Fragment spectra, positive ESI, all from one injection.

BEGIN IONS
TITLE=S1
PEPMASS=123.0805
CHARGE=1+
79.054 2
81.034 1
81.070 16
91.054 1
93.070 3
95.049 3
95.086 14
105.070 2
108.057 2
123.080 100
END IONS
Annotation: Composition C8H11O+; not identified further. (p = 1.00). Observed at 3.1 min.
Assigned peaks: 79.054 = C6H7+ | 81.070 = C6H9+ | 91.054 = C7H7+ | 93.070 = C7H9+ | 95.049 = C6H7O+ | 95.086 = C7H11+ | 105.070 = C8H9+

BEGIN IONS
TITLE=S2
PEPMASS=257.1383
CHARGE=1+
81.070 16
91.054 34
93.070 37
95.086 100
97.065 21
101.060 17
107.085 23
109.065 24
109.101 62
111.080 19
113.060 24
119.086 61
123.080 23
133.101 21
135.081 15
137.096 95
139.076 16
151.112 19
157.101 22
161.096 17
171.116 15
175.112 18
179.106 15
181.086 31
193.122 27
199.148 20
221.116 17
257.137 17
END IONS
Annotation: Composition C13H21O5+; not identified further. (p = 0.90). Observed at 3.2 min.
Assigned peaks: 81.070 = C6H9+ | 91.054 = C7H7+ | 93.070 = C7H9+ | 95.086 = C7H11+ | 97.065 = C6H9O+ | 101.060 = C5H9O2+ | 107.085 = C8H11+ | 109.065 = C7H9O+ | 109.101 = C8H13+ | 111.080 = C7H11O+ | 113.060 = C6H9O2+ | 119.086 = C9H11+ | 133.101 = C10H13+ | 135.081 = C9H11O+ | 137.096 = C9H13O+ | 139.076 = C8H11O2+ | 151.112 = C10H15O+ | 157.101 = C12H13+ | 161.096 = C11H13O+ | 175.112 = C12H15O+ | 179.106 = C11H15O2+ | 181.086 = C10H13O3+ | 193.122 = C12H17O2+ | 257.137 = C13H21O5+ precursor

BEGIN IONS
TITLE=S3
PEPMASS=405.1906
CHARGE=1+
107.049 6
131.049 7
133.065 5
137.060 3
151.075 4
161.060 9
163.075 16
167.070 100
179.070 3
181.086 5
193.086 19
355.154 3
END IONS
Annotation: Composition C22H29O7+; not identified further. (p = 1.00). Observed at 3.1 min.
Assigned peaks: 107.049 = C7H7O+ | 131.049 = C9H7O+ | 133.065 = C9H9O+ | 161.060 = C10H9O2+ | 163.075 = C10H11O2+ | 167.070 = C9H11O3+ | 181.086 = C10H13O3+ | 193.086 = C11H13O3+

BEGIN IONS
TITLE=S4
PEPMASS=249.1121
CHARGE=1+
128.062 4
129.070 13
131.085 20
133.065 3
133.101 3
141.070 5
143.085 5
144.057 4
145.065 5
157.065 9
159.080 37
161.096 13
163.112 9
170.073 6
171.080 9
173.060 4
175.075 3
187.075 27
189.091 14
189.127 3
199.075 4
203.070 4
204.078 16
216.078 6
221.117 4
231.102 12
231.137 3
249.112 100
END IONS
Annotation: Composition C14H17O4+; not identified further. (p = 1.00). Observed at 3.3 min.
Assigned peaks: 128.062 = C10H8+• | 129.070 = C10H9+ | 131.085 = C10H11+ | 133.065 = C9H9O+ | 133.101 = C10H13+ | 141.070 = C11H9+ | 143.085 = C11H11+ | 144.057 = C10H8O+• | 145.065 = C10H9O+ | 157.065 = C11H9O+ | 159.080 = C11H11O+ | 161.096 = C11H13O+ | 163.112 = C11H15O+ | 170.073 = C12H10O+• | 171.080 = C12H11O+ | 173.060 = C11H9O2+ | 175.075 = C11H11O2+ | 187.075 = C12H11O2+ | 189.091 = C12H13O2+ | 199.075 = C13H11O2+ | 203.070 = C12H11O3+ | 204.078 = C12H12O3+• | 216.078 = C13H12O3+• | 221.117 = C13H17O3+ | 231.102 = C14H15O3+ | 249.112 = C14H17O4+ precursor

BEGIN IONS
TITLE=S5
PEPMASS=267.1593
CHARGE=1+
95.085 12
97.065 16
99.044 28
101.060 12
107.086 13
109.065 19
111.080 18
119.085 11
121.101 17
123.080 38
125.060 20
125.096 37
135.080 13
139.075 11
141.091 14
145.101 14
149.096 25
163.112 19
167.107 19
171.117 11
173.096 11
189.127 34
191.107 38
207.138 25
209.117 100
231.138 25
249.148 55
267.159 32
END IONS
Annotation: Composition C15H23O4+; not identified further. (p = 1.00). Observed at 3.2 min.
Assigned peaks: 95.085 = C7H11+ | 97.065 = C6H9O+ | 99.044 = C5H7O2+ | 101.060 = C5H9O2+ | 107.086 = C8H11+ | 109.065 = C7H9O+ | 111.080 = C7H11O+ | 119.085 = C9H11+ | 125.060 = C7H9O2+ | 125.096 = C8H13O+ | 135.080 = C9H11O+ | 139.075 = C8H11O2+ | 141.091 = C8H13O2+ | 145.101 = C11H13+ | 149.096 = C10H13O+ | 163.112 = C11H15O+ | 167.107 = C10H15O2+ | 171.117 = C13H15+ | 173.096 = C12H13O+ | 189.127 = C13H17O+ | 191.107 = C12H15O2+ | 207.138 = C13H19O2+ | 209.117 = C12H17O3+ | 231.138 = C15H19O2+ | 249.148 = C15H21O3+ | 267.159 = C15H23O4+ precursor

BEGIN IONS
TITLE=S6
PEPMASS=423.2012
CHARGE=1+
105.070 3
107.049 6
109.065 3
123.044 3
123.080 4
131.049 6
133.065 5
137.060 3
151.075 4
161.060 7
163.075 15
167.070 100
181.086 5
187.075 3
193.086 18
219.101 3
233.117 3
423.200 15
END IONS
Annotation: Composition C22H31O8+; not identified further. Class: Dibenzylbutane lignans. (p = 1.00). Observed at 3.1 min.
Assigned peaks: 107.049 = C7H7O+ | 131.049 = C9H7O+ | 133.065 = C9H9O+ | 151.075 = C9H11O2+ | 161.060 = C10H9O2+ | 163.075 = C10H11O2+ | 167.070 = C9H11O3+ | 181.086 = C10H13O3+ | 193.086 = C11H13O3+ | 423.200 = C22H31O8+ precursor

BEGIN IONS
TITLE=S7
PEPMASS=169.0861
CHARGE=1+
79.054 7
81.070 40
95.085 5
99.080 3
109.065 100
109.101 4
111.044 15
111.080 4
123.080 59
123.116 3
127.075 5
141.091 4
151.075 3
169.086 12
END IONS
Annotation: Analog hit: Vanylglycol | COc1cc(C(O)CO)ccc1O | [M+H-H2O]+ | delta +2.0157 | +H2. That gives C9H13O3+. The link is tentative. Observed at 3.2 min.
Assigned peaks: 79.054 = C6H7+ | 81.070 = C6H9+ | 109.065 = C7H9O+ | 111.044 = C6H7O2+ | 127.075 = C7H11O2+ | 151.075 = C9H11O2+ | 169.086 = C9H13O3+ precursor

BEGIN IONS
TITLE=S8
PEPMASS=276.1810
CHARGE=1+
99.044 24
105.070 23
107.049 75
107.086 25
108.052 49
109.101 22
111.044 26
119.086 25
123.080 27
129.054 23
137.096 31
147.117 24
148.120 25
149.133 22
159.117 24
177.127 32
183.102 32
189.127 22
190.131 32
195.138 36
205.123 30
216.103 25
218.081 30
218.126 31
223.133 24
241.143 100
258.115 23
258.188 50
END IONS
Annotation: Composition C13H26NO5+; not identified further. This ion alone may not settle the call. (p = 0.92). Observed at 3.2 min.
Assigned peaks: 99.044 = C5H7O2+ | 105.070 = C8H9+ | 107.049 = C7H7O+ | 107.086 = C8H11+ | 109.101 = C8H13+ | 111.044 = C6H7O2+ | 119.086 = C9H11+ | 129.054 = C6H9O3+ | 137.096 = C9H13O+ | 147.117 = C11H15+ | 149.133 = C11H17+ | 159.117 = C12H15+ | 177.127 = C12H17O+ | 183.102 = C10H15O3+ | 195.138 = C12H19O2+ | 205.123 = C13H17O2+ | 223.133 = C13H19O3+ | 241.143 = C13H21O4+

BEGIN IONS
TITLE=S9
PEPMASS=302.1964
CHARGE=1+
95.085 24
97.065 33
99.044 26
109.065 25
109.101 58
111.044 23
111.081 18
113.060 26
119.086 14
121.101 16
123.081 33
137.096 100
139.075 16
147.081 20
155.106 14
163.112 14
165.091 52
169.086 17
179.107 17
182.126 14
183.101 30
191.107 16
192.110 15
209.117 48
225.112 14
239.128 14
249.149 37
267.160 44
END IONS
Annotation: Ion C15H28NO5+, likely [M+NH4]+ of C15H24O5; structure open. (p = 0.98). Observed at 3.2 min.
Assigned peaks: 95.085 = C7H11+ | 97.065 = C6H9O+ | 99.044 = C5H7O2+ | 109.065 = C7H9O+ | 109.101 = C8H13+ | 111.044 = C6H7O2+ | 111.081 = C7H11O+ | 113.060 = C6H9O2+ | 119.086 = C9H11+ | 137.096 = C9H13O+ | 139.075 = C8H11O2+ | 147.081 = C10H11O+ | 155.106 = C9H15O2+ | 163.112 = C11H15O+ | 165.091 = C10H13O2+ | 169.086 = C9H13O3+ | 183.101 = C10H15O3+ | 191.107 = C12H15O2+ | 209.117 = C12H17O3+ | 225.112 = C12H17O4+ | 239.128 = C13H19O4+ | 249.149 = C15H21O3+ | 267.160 = C15H23O4+

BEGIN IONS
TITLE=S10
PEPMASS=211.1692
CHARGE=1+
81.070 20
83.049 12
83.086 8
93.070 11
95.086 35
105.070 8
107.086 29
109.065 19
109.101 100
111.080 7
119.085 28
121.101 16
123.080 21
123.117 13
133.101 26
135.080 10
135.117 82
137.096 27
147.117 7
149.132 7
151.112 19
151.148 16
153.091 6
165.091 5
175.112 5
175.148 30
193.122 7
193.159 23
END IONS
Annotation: Composition C13H23O2+; not identified further. (p = 1.00). Observed at 3.1 min.
Assigned peaks: 81.070 = C6H9+ | 83.049 = C5H7O+ | 83.086 = C6H11+ | 93.070 = C7H9+ | 95.086 = C7H11+ | 105.070 = C8H9+ | 107.086 = C8H11+ | 109.065 = C7H9O+ | 109.101 = C8H13+ | 111.080 = C7H11O+ | 123.117 = C9H15+ | 133.101 = C10H13+ | 135.117 = C10H15+ | 137.096 = C9H13O+ | 147.117 = C11H15+ | 149.132 = C11H17+ | 151.112 = C10H15O+ | 151.148 = C11H19+ | 153.091 = C9H13O2+ | 175.148 = C13H19+ | 193.159 = C13H21O+

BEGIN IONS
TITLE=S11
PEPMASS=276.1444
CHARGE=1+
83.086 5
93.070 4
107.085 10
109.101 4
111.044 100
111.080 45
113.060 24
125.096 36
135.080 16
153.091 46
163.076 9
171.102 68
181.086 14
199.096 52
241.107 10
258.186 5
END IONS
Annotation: Composition C12H22NO6+; not identified further. (p = 0.99). Observed at 3.1 min.
Assigned peaks: 83.086 = C6H11+ | 107.085 = C8H11+ | 109.101 = C8H13+ | 111.044 = C6H7O2+ | 111.080 = C7H11O+ | 113.060 = C6H9O2+ | 125.096 = C8H13O+ | 135.080 = C9H11O+ | 153.091 = C9H13O2+ | 163.076 = C10H11O2+ | 171.102 = C9H15O3+ | 181.086 = C10H13O3+ | 199.096 = C10H15O4+ | 241.107 = C12H17O5+

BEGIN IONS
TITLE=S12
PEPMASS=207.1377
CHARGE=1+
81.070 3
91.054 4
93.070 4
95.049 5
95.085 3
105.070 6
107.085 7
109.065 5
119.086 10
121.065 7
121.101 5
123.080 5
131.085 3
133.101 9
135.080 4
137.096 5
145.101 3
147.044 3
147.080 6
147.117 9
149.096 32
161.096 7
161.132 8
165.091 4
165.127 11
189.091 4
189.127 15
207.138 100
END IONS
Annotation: Composition C13H19O2+; not identified further. (p = 1.00). Observed at 3.1 min.
Assigned peaks: 81.070 = C6H9+ | 91.054 = C7H7+ | 93.070 = C7H9+ | 95.049 = C6H7O+ | 95.085 = C7H11+ | 105.070 = C8H9+ | 107.085 = C8H11+ | 109.065 = C7H9O+ | 119.086 = C9H11+ | 121.065 = C8H9O+ | 131.085 = C10H11+ | 133.101 = C10H13+ | 135.080 = C9H11O+ | 137.096 = C9H13O+ | 145.101 = C11H13+ | 147.080 = C10H11O+ | 147.117 = C11H15+ | 149.096 = C10H13O+ | 161.096 = C11H13O+ | 161.132 = C12H17+ | 165.091 = C10H13O2+ | 165.127 = C11H17O+ | 189.127 = C13H17O+ | 207.138 = C13H19O2+ precursor

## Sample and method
Source given for the study: Homo sapiens
Mass spectrometer: Q Exactive
Sample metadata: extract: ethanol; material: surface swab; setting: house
Dataset: Homechem LCMS data
Accession: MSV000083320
